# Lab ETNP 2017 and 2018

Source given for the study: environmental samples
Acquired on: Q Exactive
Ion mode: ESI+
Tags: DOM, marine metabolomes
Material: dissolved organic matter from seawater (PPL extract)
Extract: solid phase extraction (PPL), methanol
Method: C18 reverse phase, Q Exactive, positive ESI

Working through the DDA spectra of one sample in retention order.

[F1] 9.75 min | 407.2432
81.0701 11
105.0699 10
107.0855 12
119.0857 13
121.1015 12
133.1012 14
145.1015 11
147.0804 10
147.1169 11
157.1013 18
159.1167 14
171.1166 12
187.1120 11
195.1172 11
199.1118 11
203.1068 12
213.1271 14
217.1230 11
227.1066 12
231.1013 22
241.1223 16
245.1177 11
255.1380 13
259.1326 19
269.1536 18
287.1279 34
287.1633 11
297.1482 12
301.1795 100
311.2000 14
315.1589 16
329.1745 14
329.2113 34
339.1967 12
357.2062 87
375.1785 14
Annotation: Likely formula C23H34O6 ([M+H]+, ion C23H35O6+).
Peak formulas, by exact mass: 81.0701 = C6H9+ | 105.0699 = C8H9+ | 107.0855 = C8H11+ | 119.0857 = C9H11+ | 121.1015 = C9H13+ | 133.1012 = C10H13+ | 145.1015 = C11H13+ | 147.0804 = C10H11O+ | 147.1169 = C11H15+ | 157.1013 = C12H13+ | 159.1167 = C12H15+ | 171.1166 = C13H15+ | 187.1120 = C13H15O+ | 195.1172 = C15H15+ | 199.1118 = C14H15O+ | 203.1068 = C13H15O2+ | 213.1271 = C15H17O+ (C8H18O5 lost) | 217.1230 = C14H17O2+ (C9H18O4 lost) | 231.1013 = C14H15O3+ (C9H20O3 lost) | 245.1177 = C15H17O3+ (C8H18O3 lost) | 259.1326 = C16H19O3+ (C7H16O3 lost) | 287.1633 = C18H23O3+ (C5H12O3 lost) | 301.1795 = C19H25O3+ (C4H10O3 lost) | 311.2000 = C21H27O2+ (C2H8O4 lost) | 329.1745 = C20H25O4+ (C3H10O2 lost) | 329.2113 = C21H29O3+ (C2H6O3 lost) | 339.1967 = C22H27O3+ (CH8O3 lost) | 357.2062 = C22H29O4+ (CH6O2 lost)

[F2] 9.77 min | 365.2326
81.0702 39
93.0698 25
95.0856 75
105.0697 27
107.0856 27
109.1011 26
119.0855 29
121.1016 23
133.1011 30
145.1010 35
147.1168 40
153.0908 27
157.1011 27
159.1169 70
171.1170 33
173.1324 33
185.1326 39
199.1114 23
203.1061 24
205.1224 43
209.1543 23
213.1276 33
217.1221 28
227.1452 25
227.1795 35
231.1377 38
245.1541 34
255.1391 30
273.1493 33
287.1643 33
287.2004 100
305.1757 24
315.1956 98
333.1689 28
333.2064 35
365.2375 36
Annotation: Ion formula C21H33O5+; adduct and structure open.
Peak formulas, by exact mass: 81.0702 = C6H9+ | 93.0698 = C7H9+ | 95.0856 = C7H11+ | 105.0697 = C8H9+ | 107.0856 = C8H11+ | 109.1011 = C8H13+ | 119.0855 = C9H11+ | 121.1016 = C9H13+ | 133.1011 = C10H13+ | 145.1010 = C11H13+ | 147.1168 = C11H15+ | 153.0908 = C9H13O2+ | 157.1011 = C12H13+ | 159.1169 = C12H15+ | 171.1170 = C13H15+ (C8H18O5 lost) | 173.1324 = C13H17+ (C8H16O5 lost) | 185.1326 = C14H17+ (C7H16O5 lost) | 199.1114 = C14H15O+ (C7H18O4 lost) | 203.1061 = C13H15O2+ (C8H18O3 lost) | 205.1224 = C13H17O2+ (C8H16O3 lost) | 209.1543 = C13H21O2+ (C8H12O3 lost) | 217.1221 = C14H17O2+ (C7H16O3 lost) | 227.1795 = C17H23+ (C4H10O5 lost) | 231.1377 = C15H19O2+ (C6H14O3 lost) | 245.1541 = C16H21O2+ (C5H12O3 lost) | 287.1643 = C18H23O3+ (C3H10O2 lost) | 287.2004 = C19H27O2+ (C2H6O3 lost) | 305.1757 = C18H25O4+ (C3H8O lost) | 315.1956 = C20H27O3+ (CH6O2 lost) | 333.2064 = C20H29O4+ (CH4O lost)

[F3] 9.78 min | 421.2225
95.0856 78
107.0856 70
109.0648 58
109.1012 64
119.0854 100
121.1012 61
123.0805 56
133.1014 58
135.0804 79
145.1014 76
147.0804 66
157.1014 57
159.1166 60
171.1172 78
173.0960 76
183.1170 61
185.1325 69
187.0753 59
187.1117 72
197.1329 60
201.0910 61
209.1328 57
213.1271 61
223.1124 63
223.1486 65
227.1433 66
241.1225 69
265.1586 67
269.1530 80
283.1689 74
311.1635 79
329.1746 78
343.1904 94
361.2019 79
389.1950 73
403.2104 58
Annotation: Unassigned.

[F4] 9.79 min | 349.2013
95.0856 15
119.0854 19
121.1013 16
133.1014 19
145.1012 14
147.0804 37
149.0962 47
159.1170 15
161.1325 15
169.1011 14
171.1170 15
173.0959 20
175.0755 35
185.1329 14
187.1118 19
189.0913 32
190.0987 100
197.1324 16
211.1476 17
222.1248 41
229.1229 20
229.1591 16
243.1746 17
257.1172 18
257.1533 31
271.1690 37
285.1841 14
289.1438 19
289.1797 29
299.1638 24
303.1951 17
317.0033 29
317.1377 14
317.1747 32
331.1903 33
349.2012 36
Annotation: Ion formula C20H29O5+; adduct and structure open.
Peak formulas, by exact mass: 95.0856 = C7H11+ | 119.0854 = C9H11+ | 121.1013 = C9H13+ | 133.1014 = C10H13+ | 145.1012 = C11H13+ | 147.0804 = C10H11O+ | 149.0962 = C10H13O+ | 159.1170 = C12H15+ (C8H14O5 lost) | 161.1325 = C12H17+ (C8H12O5 lost) | 169.1011 = C13H13+ (C7H16O5 lost) | 171.1170 = C13H15+ (C7H14O5 lost) | 173.0959 = C12H13O+ (C8H16O4 lost) | 175.0755 = C11H11O2+ (C9H18O3 lost) | 185.1329 = C14H17+ (C6H12O5 lost) | 187.1118 = C13H15O+ (C7H14O4 lost) | 189.0913 = C12H13O2+ (C8H16O3 lost) | 190.0987 = C12H14O2+• | 197.1324 = C15H17+ (C5H12O5 lost) | 211.1476 = C16H19+ (C4H10O5 lost) | 222.1248 = C13H18O3+• | 229.1229 = C15H17O2+ (C5H12O3 lost) | 229.1591 = C16H21O+ (C4H8O4 lost) | 243.1746 = C17H23O+ (C3H6O4 lost) | 257.1533 = C17H21O2+ (C3H8O3 lost) | 271.1690 = C18H23O2+ (C2H6O3 lost) | 285.1841 = C19H25O2+ (CH2O2 + H2O lost) | 289.1438 = C17H21O4+ (C3H8O lost) | 289.1797 = C18H25O3+ (C2H4O2 lost) | 299.1638 = C19H23O3+ (CH6O2 lost) | 303.1951 = C19H27O3+ (CH2O2 lost) | 317.1747 = C19H25O4+ (CH4O lost) | 331.1903 = C20H27O4+ (H2O lost) | 349.2012 = C20H29O5+ precursor

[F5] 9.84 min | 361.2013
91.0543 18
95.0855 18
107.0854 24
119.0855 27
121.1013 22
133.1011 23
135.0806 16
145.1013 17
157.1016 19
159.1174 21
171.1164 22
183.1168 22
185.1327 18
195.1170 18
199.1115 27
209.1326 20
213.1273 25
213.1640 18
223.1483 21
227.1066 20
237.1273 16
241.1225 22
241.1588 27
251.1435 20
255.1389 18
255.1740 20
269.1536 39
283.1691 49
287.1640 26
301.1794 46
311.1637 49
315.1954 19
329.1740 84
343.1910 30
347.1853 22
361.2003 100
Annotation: Ion formula C21H29O5+; adduct and structure open.
Peak formulas, by exact mass: 91.0543 = C7H7+ | 95.0855 = C7H11+ | 107.0854 = C8H11+ | 119.0855 = C9H11+ | 121.1013 = C9H13+ | 133.1011 = C10H13+ | 135.0806 = C9H11O+ | 145.1013 = C11H13+ | 157.1016 = C12H13+ | 159.1174 = C12H15+ | 171.1164 = C13H15+ (C8H14O5 lost) | 183.1168 = C14H15+ (C7H14O5 lost) | 185.1327 = C14H17+ (C7H12O5 lost) | 195.1170 = C15H15+ (C6H14O5 lost) | 199.1115 = C14H15O+ (C7H14O4 lost) | 209.1326 = C16H17+ (C5H12O5 lost) | 213.1273 = C15H17O+ (C6H12O4 lost) | 213.1640 = C16H21+ (C5H8O5 lost) | 223.1483 = C17H19+ (C4H10O5 lost) | 227.1066 = C15H15O2+ (C6H14O3 lost) | 241.1225 = C16H17O2+ (C5H12O3 lost) | 241.1588 = C17H21O+ (C4H8O4 lost) | 251.1435 = C18H19O+ (C3H10O4 lost) | 255.1389 = C17H19O2+ (C4H10O3 lost) | 255.1740 = C18H23O+ (C3H6O4 lost) | 269.1536 = C18H21O2+ (C3H8O3 lost) | 283.1691 = C19H23O2+ (C2H6O3 lost) | 287.1640 = C18H23O3+ (C3H6O2 lost) | 301.1794 = C19H25O3+ (C2H4O2 lost) | 311.1637 = C20H23O3+ (CH6O2 lost) | 315.1954 = C20H27O3+ (CH2O2 lost) | 329.1740 = C20H25O4+ (CH4O lost) | 343.1910 = C21H27O4+ (H2O lost) | 347.1853 = C20H27O5+ (CH2 lost) | 361.2003 = C21H29O5+ precursor

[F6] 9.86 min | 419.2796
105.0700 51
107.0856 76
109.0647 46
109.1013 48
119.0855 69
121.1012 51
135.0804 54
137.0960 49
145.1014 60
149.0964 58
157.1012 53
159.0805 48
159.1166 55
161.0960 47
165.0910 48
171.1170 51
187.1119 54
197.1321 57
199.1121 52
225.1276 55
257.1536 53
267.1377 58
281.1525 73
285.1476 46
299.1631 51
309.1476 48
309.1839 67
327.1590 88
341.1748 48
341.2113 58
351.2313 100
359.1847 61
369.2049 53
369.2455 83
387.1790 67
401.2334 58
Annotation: Ion formula C25H39O5+; adduct and structure open.
Peak formulas, by exact mass: 105.0700 = C8H9+ | 107.0856 = C8H11+ | 109.0647 = C7H9O+ | 109.1013 = C8H13+ | 119.0855 = C9H11+ | 121.1012 = C9H13+ | 135.0804 = C9H11O+ | 137.0960 = C9H13O+ | 145.1014 = C11H13+ | 149.0964 = C10H13O+ | 157.1012 = C12H13+ | 159.0805 = C11H11O+ | 159.1166 = C12H15+ | 161.0960 = C11H13O+ | 165.0910 = C10H13O2+ | 171.1170 = C13H15+ | 187.1119 = C13H15O+ | 197.1321 = C15H17+ | 199.1121 = C14H15O+ | 225.1276 = C16H17O+ (C9H22O4 lost) | 257.1536 = C17H21O2+ (C8H18O3 lost) | 341.2113 = C22H29O3+ (C3H10O2 lost) | 351.2313 = C24H31O2+ (CH8O3 lost)

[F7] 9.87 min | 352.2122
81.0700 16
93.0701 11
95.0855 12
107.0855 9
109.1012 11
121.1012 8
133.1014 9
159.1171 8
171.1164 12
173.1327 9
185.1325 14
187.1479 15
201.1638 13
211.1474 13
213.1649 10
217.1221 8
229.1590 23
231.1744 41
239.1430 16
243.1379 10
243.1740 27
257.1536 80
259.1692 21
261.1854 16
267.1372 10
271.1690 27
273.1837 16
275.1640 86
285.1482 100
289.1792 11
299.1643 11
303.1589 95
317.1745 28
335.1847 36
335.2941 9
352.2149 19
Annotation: Likely formula C19H26O5 ([M+NH4]+, ion C19H30NO5+).
Peak formulas, by exact mass: 81.0700 = C6H9+ | 93.0701 = C7H9+ | 95.0855 = C7H11+ | 107.0855 = C8H11+ | 109.1012 = C8H13+ | 121.1012 = C9H13+ | 133.1014 = C10H13+ | 159.1171 = C12H15+ (C7H15NO5 lost) | 171.1164 = C13H15+ (C6H15NO5 lost) | 173.1327 = C13H17+ (C6H13NO5 lost) | 185.1325 = C14H17+ (C5H13NO5 lost) | 187.1479 = C14H19+ (C5H11NO5 lost) | 201.1638 = C15H21+ (C4H9NO5 lost) | 211.1474 = C16H19+ (C3H11NO5 lost) | 217.1221 = C14H17O2+ (C5H13NO3 lost) | 229.1590 = C16H21O+ (C3H9NO4 lost) | 231.1744 = C16H23O+ (C3H7NO4 lost) | 239.1430 = C17H19O+ (C2H11NO4 lost) | 243.1379 = C16H19O2+ (C3H11NO3 lost) | 243.1740 = C17H23O+ (C2H7NO4 lost) | 257.1536 = C17H21O2+ (C2H9NO3 lost) | 259.1692 = C17H23O2+ (C2H7NO3 lost) | 261.1854 = C17H25O2+ (C2H5NO3 lost) | 267.1372 = C18H19O2+ (CH11NO3 lost) | 271.1690 = C18H23O2+ (CH7NO3 lost) | 275.1640 = C17H23O3+ (C2H7NO2 lost) | 285.1482 = C18H21O3+ (CH9NO2 lost) | 289.1792 = C18H25O3+ (CH5NO2 lost) | 299.1643 = C19H23O3+ (2 H2O + NH3 lost) | 303.1589 = C18H23O4+ (CH7NO lost) | 317.1745 = C19H25O4+ (H2O + NH3 lost) | 335.1847 = C19H27O5+ (NH3 lost) | 352.2149 = C19H30NO5+ precursor

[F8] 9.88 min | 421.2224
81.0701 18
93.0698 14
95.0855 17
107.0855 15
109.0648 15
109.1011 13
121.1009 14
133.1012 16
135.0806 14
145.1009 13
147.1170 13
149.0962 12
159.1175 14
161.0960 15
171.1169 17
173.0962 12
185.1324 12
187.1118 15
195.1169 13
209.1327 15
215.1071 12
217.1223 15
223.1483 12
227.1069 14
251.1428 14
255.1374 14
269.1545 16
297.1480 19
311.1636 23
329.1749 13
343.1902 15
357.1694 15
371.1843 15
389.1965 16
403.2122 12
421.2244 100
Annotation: Ion formula C23H33O7+; adduct and structure open.
Peak formulas, by exact mass: 81.0701 = C6H9+ | 93.0698 = C7H9+ | 95.0855 = C7H11+ | 107.0855 = C8H11+ | 109.0648 = C7H9O+ | 109.1011 = C8H13+ | 121.1009 = C9H13+ | 133.1012 = C10H13+ | 135.0806 = C9H11O+ | 145.1009 = C11H13+ | 147.1170 = C11H15+ | 149.0962 = C10H13O+ | 159.1175 = C12H15+ | 161.0960 = C11H13O+ | 171.1169 = C13H15+ | 173.0962 = C12H13O+ | 185.1324 = C14H17+ | 187.1118 = C13H15O+ | 195.1169 = C15H15+ | 209.1327 = C16H17+ | 215.1071 = C14H15O2+ | 217.1223 = C14H17O2+ | 223.1483 = C17H19+ (C6H14O7 lost) | 227.1069 = C15H15O2+ (C8H18O5 lost) | 255.1374 = C17H19O2+ (C6H14O5 lost) | 269.1545 = C18H21O2+ (C5H12O5 lost) | 311.1636 = C20H23O3+ (C3H10O4 lost) | 329.1749 = C20H25O4+ (C3H8O3 lost) | 343.1902 = C21H27O4+ (C2H6O3 lost) | 357.1694 = C21H25O5+ (C2H8O2 lost) | 371.1843 = C22H27O5+ (CH6O2 lost) | 389.1965 = C22H29O6+ (CH4O lost) | 403.2122 = C23H31O6+ (H2O lost) | 421.2244 = C23H33O7+ precursor

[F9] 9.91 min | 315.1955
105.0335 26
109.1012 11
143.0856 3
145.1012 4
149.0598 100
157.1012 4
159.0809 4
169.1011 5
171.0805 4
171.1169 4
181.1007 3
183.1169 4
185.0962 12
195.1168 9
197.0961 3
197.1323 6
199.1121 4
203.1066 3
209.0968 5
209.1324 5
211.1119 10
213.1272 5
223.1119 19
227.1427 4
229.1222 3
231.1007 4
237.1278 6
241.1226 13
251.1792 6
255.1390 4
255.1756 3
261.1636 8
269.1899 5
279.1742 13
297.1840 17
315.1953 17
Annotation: Ion formula C20H27O3+; adduct and structure open.
Peak formulas, by exact mass: 105.0335 = C7H5O+ | 109.1012 = C8H13+ | 149.0598 = C9H9O2+ (C11H18O lost) | 157.1012 = C12H13+ (C8H14O3 lost) | 159.0809 = C11H11O+ (C9H16O2 lost) | 169.1011 = C13H13+ (C7H14O3 lost) | 171.0805 = C12H11O+ (C8H16O2 lost) | 183.1169 = C14H15+ (C6H12O3 lost) | 185.0962 = C13H13O+ (C7H14O2 lost) | 195.1168 = C15H15+ (C5H12O3 lost) | 197.1323 = C15H17+ (C5H10O3 lost) | 209.1324 = C16H17+ (C4H10O3 lost) | 211.1119 = C15H15O+ (C5H12O2 lost) | 213.1272 = C15H17O+ (C5H10O2 lost) | 237.1278 = C17H17O+ (C3H10O2 lost) | 241.1226 = C16H17O2+ (C4H10O lost) | 251.1792 = C19H23+ (CH2O2 + H2O lost) | 261.1636 = C20H21+ (3 H2O lost) | 269.1899 = C19H25O+ (CH2O2 lost) | 279.1742 = C20H23O+ (2 H2O lost) | 297.1840 = C20H25O2+ (H2O lost) | 315.1953 = C20H27O3+ precursor

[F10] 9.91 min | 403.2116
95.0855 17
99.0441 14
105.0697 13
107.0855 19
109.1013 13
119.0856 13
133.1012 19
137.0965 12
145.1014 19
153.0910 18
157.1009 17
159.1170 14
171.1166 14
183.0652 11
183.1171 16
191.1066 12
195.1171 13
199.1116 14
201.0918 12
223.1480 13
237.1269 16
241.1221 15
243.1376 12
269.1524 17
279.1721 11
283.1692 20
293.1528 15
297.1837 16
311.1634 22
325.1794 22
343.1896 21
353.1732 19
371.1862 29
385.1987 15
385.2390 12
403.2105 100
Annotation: Ion formula C23H31O6+; adduct and structure open.
Peak formulas, by exact mass: 95.0855 = C7H11+ | 99.0441 = C5H7O2+ | 105.0697 = C8H9+ | 107.0855 = C8H11+ | 109.1013 = C8H13+ | 119.0856 = C9H11+ | 133.1012 = C10H13+ | 137.0965 = C9H13O+ | 145.1014 = C11H13+ | 153.0910 = C9H13O2+ | 157.1009 = C12H13+ | 159.1170 = C12H15+ | 171.1166 = C13H15+ | 183.0652 = C9H11O4+ | 183.1171 = C14H15+ | 191.1066 = C12H15O2+ | 195.1171 = C15H15+ | 199.1116 = C14H15O+ | 201.0918 = C13H13O2+ | 223.1480 = C17H19+ (C6H12O6 lost) | 237.1269 = C17H17O+ (C6H14O5 lost) | 241.1221 = C16H17O2+ (C7H14O4 lost) | 243.1376 = C16H19O2+ (C7H12O4 lost) | 283.1692 = C19H23O2+ (C4H8O4 lost) | 293.1528 = C20H21O2+ (C3H10O4 lost) | 311.1634 = C20H23O3+ (C3H8O3 lost) | 325.1794 = C21H25O3+ (C2H6O3 lost) | 343.1896 = C21H27O4+ (C2H4O2 lost) | 371.1862 = C22H27O5+ (CH4O lost) | 403.2105 = C23H31O6+ precursor

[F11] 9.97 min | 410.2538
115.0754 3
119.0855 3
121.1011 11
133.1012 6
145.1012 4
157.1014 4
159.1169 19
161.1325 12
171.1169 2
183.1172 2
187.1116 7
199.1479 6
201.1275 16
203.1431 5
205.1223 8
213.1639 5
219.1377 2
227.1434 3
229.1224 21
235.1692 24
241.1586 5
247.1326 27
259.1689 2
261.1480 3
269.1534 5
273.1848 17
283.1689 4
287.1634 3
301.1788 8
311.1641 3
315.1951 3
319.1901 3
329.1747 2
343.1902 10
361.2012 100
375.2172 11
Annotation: Likely formula C22H32O6 ([M+NH4]+, ion C22H36NO6+).
Peak formulas, by exact mass: 121.1011 = C9H13+ | 133.1012 = C10H13+ | 145.1012 = C11H13+ | 159.1169 = C12H15+ | 161.1325 = C12H17+ | 187.1116 = C13H15O+ | 199.1479 = C15H19+ | 201.1275 = C14H17O+ | 203.1431 = C14H19O+ | 205.1223 = C13H17O2+ | 213.1639 = C16H21+ (C6H15NO6 lost) | 235.1692 = C15H23O2+ (C7H13NO4 lost) | 247.1326 = C15H19O3+ (C7H17NO3 lost) | 273.1848 = C18H25O2+ (C4H11NO4 lost) | 301.1788 = C19H25O3+ (C3H11NO3 lost) | 343.1902 = C21H27O4+ (CH9NO2 lost) | 361.2012 = C21H29O5+ (CH7NO lost) | 375.2172 = C22H31O5+ (H2O + NH3 lost)

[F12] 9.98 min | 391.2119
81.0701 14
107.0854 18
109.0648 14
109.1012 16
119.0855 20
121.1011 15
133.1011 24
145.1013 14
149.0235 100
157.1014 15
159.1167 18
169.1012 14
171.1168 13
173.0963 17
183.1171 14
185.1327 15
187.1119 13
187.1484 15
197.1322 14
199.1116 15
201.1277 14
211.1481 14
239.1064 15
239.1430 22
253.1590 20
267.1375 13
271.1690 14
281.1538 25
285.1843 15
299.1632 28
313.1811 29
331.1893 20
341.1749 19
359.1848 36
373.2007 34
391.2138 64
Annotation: Ion formula C22H31O6+; adduct and structure open.
Peak formulas, by exact mass: 81.0701 = C6H9+ | 107.0854 = C8H11+ | 109.0648 = C7H9O+ | 109.1012 = C8H13+ | 119.0855 = C9H11+ | 121.1011 = C9H13+ | 133.1011 = C10H13+ | 145.1013 = C11H13+ | 149.0235 = C8H5O3+ | 157.1014 = C12H13+ | 159.1167 = C12H15+ | 169.1012 = C13H13+ | 171.1168 = C13H15+ | 173.0963 = C12H13O+ | 183.1171 = C14H15+ | 185.1327 = C14H17+ | 187.1119 = C13H15O+ | 187.1484 = C14H19+ | 197.1322 = C15H17+ (C7H14O6 lost) | 199.1116 = C14H15O+ (C8H16O5 lost) | 201.1277 = C14H17O+ (C8H14O5 lost) | 211.1481 = C16H19+ (C6H12O6 lost) | 239.1430 = C17H19O+ (C5H12O5 lost) | 253.1590 = C18H21O+ (C4H10O5 lost) | 271.1690 = C18H23O2+ (C4H8O4 lost) | 281.1538 = C19H21O2+ (C3H10O4 lost) | 285.1843 = C19H25O2+ (C3H6O4 lost) | 299.1632 = C19H23O3+ (C3H8O3 lost) | 331.1893 = C20H27O4+ (C2H4O2 lost) | 341.1749 = C21H25O4+ (CH6O2 lost) | 359.1848 = C21H27O5+ (CH4O lost) | 373.2007 = C22H29O5+ (H2O lost) | 391.2138 = C22H31O6+ precursor
